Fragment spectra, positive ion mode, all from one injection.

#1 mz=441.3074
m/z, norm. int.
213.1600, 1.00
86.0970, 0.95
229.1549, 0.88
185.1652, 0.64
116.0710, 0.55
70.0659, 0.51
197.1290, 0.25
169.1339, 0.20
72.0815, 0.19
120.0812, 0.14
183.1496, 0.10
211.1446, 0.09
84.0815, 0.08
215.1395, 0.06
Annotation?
Fragment formulas: 229.1549 C11H21N2O3+, 213.1600 C11H21N2O2+, 86.0970 C5H12N+. Ion C22H41N4O5+, likely [M+H]+ of C22H40N4O5; structure open. RT = 9.5 min

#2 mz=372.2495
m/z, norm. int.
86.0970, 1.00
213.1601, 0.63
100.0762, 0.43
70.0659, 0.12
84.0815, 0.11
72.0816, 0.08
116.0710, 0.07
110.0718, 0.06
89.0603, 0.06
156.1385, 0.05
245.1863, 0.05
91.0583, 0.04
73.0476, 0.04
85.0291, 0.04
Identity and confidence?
Ion C18H34N3O5+, likely [M+H]+ of C18H33N3O5; structure open. RT = 9.5 min

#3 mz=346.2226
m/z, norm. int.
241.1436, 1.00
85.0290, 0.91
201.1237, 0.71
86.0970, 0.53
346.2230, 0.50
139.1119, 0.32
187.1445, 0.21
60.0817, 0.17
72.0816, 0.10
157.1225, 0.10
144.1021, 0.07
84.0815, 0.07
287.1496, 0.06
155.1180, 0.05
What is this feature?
acylcarnitine; CAR 10:1;O2; C17H31NO6; [M+H]+. The places of the oxygens and of any double bond are not determined. RT = 9.5 min

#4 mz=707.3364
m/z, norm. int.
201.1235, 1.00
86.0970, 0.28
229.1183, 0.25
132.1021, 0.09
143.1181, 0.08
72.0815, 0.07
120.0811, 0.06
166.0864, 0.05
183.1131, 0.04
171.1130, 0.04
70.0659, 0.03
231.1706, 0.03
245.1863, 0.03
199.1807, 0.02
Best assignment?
Composition C31H47N8O11+; not identified further. This ion alone may not settle the call. RT = 9.5 min

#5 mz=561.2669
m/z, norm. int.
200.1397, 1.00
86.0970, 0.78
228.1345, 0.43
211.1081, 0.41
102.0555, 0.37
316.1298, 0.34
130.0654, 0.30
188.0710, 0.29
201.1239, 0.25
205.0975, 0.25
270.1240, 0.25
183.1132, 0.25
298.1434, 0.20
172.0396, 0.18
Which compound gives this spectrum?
Assigned ions: 228.1345 C10H18N3O3+, 200.1397 C9H18N3O2+, 86.0970 C5H12N+. Ion C26H37N6O8+, likely [M+H]+ of C26H36N6O8; structure open. Likely class: Polypeptides. RT = 9.6 min

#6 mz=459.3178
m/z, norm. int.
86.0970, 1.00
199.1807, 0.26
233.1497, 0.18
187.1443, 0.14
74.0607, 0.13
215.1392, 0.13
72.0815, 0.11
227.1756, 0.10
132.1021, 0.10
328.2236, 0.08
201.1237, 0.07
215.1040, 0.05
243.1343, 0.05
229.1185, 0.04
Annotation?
Fragments: 233.1497 C10H21N2O4+, 215.1392 C10H19N2O3+, 199.1807 C11H23N2O+, 187.1443 C9H19N2O2+, 86.0970 C5H12N+, 74.0607 C3H8NO+. Ion C22H43N4O6+, likely [M+H]+ of C22H42N4O6; structure open. RT = 9.6 min

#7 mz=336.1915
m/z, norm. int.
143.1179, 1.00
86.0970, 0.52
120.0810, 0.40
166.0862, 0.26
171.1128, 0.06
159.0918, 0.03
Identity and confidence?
Ion C17H26N3O4+, likely [M+H]+ of C17H25N3O4; structure open. RT = 9.6 min.
Ranked candidates for C17H25N3O4 [M+H]+: Gly-Leu-Phe, CC(C)CC(NC(=O)CN)C(=O)NC(Cc1ccccc1)C(=O)O (18%) | Leu-Gly-Phe, CC(C)CC(N)C(=O)NCC(=O)NC(Cc1ccccc1)C(=O)O (5%) | Val-Ala-Phe, CC(NC(=O)C(N)C(C)C)C(=O)NC(Cc1ccccc1)C(=O)O (4%) | other (73%)

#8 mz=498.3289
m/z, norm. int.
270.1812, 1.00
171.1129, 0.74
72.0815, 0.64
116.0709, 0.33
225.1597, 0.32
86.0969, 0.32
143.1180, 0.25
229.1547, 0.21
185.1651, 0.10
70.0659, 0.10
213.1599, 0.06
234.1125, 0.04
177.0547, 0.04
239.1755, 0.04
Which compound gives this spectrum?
Ion C24H44N5O6+, likely [M+H]+ of C24H43N5O6; structure open. RT = 9.6 min

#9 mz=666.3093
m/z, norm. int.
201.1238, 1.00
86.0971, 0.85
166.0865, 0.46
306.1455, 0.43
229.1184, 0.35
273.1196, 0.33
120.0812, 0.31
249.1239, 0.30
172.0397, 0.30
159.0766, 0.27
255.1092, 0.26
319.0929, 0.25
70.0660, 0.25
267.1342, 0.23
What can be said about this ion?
Ion C29H44N7O11+, likely [M+H]+ of C29H43N7O11; structure open. RT = 9.6 min

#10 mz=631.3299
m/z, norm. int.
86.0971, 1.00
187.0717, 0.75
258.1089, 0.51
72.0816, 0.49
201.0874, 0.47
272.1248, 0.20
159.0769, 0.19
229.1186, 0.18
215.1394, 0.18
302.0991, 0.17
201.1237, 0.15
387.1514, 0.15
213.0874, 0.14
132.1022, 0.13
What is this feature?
Assigned ions: 258.1089 C10H16N3O5+, 187.0717 C7H11N2O4+, 86.0971 C5H12N+, 72.0816 C4H10N+. Ion C27H47N6O11+, likely [M+H]+ of C27H46N6O11; structure open. RT = 9.6 min

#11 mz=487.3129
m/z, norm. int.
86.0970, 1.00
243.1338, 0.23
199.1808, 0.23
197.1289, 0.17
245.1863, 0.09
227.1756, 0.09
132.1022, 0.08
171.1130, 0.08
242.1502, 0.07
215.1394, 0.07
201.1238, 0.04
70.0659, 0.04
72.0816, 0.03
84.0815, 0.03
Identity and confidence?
Main product ions: 243.1338 C11H19N2O4+, 86.0970 C5H12N+. Composition C23H43N4O7+; not identified further. RT = 9.6 min

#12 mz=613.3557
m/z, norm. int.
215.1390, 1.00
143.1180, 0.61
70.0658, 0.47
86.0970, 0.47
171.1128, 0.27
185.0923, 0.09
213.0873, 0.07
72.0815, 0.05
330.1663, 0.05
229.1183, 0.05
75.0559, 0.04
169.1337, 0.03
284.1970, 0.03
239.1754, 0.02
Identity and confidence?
Assigned ions: 215.1390 C10H19N2O3+, 143.1180 C7H15N2O+. Composition C28H49N6O9+; not identified further. RT = 9.6 min

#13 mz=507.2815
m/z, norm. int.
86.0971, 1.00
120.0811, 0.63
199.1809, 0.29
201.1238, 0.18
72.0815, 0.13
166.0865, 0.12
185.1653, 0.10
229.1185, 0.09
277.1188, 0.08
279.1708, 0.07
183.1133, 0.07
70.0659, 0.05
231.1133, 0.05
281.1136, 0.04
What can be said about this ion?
Peaks explained: 199.1809 C11H23N2O+, 120.0811 C8H10N+, 86.0971 C5H12N+. Ion C25H39N4O7+, likely [M+H]+ of C25H38N4O7; structure open. RT = 9.6 min

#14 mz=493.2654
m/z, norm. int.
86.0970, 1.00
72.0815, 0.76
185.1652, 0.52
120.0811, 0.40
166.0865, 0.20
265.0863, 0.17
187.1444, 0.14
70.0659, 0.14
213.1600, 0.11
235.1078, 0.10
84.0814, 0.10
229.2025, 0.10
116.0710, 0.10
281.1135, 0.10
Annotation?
Ion C24H37N4O7+, likely [M+H]+ of C24H36N4O7; structure open. RT = 9.6 min.
Ranked candidates for C24H36N4O7 [M+H]+: CC(C)CC(NC(=O)C(N)C(C)C)C(=O)NC(CC(=O)O)C(=O)NC(Cc1ccccc1)C(=O)O (in silico) (15%) | other (85%)

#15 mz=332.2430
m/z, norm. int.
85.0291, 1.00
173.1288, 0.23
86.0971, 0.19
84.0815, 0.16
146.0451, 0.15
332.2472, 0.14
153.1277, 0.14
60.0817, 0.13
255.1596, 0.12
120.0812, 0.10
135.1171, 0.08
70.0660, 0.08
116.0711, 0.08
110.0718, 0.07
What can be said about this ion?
Lipid: CAR 10:0;O (C17H33NO5, [M+H]+). Only the carbons, unsaturation and extra oxygens of the chain are known. RT = 9.7 min

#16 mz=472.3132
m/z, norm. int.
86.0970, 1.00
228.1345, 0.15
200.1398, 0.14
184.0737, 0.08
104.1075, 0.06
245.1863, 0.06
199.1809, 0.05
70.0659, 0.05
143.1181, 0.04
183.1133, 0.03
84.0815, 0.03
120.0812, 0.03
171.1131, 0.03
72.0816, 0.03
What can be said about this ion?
Composition C22H42N5O6+; not identified further. RT = 9.7 min

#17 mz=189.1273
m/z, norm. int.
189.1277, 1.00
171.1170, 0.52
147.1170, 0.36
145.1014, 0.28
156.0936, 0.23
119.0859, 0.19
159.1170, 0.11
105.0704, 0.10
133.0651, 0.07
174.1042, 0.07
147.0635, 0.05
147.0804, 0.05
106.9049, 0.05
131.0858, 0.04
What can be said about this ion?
Composition C13H17O+; not identified further. RT = 9.7 min

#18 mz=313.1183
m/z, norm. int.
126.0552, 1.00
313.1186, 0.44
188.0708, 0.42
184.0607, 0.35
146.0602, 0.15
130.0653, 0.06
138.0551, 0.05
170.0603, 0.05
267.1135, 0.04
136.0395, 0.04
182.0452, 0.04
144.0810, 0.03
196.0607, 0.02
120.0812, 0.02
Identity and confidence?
Assigned ions: 188.0708 C11H10NO2+, 184.0607 C8H10NO4+, 146.0602 C9H8NO+, 138.0551 C7H8NO2+, 130.0653 C9H8N+, 126.0552 C6H8NO2+. Ion C17H17N2O4+, likely [M+H]+ of C17H16N2O4; structure open. RT = 9.7 min.
Ranked candidates for C17H16N2O4 [M+H]+: Calipyridone C, Cc1cc(O)cc(=O)n1C(Cc1c[nH]c2ccccc12)C(=O)O (50%) | 2-(2,6-dihydroxyanilino)-3-(1H-indol-3-yl)propanoic acid, O=C(O)C(Cc1c[nH]c2ccccc12)Nc1c(O)cccc1O (3%) | other (47%)

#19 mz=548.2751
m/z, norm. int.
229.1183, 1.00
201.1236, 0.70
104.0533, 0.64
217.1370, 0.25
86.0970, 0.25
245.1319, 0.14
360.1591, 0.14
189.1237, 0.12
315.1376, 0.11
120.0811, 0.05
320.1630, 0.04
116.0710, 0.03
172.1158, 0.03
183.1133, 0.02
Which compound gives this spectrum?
Ion C23H42N5O8S+, likely [M+H]+ of C23H41N5O8S; structure open. RT = 9.8 min

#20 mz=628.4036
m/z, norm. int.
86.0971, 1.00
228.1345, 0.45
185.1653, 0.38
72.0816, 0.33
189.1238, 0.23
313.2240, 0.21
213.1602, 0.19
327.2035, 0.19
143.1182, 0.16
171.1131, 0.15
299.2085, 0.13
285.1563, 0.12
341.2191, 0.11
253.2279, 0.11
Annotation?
Fragments: 228.1345 C10H18N3O3+, 185.1653 C10H21N2O+, 86.0971 C5H12N+, 72.0816 C4H10N+. Ion C29H54N7O8+, likely [M+H]+ of C29H53N7O8; structure open. RT = 9.8 min

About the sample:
Organism: Mus musculus
MS platform: Q-Exactive
Study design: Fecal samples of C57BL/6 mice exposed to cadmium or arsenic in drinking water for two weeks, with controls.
Time: 2 weeks exposure
Material: feces
Strain: C57BL/6
Medium: drinking water
Method: nanoLC Q-Exactive positive DDA
Title: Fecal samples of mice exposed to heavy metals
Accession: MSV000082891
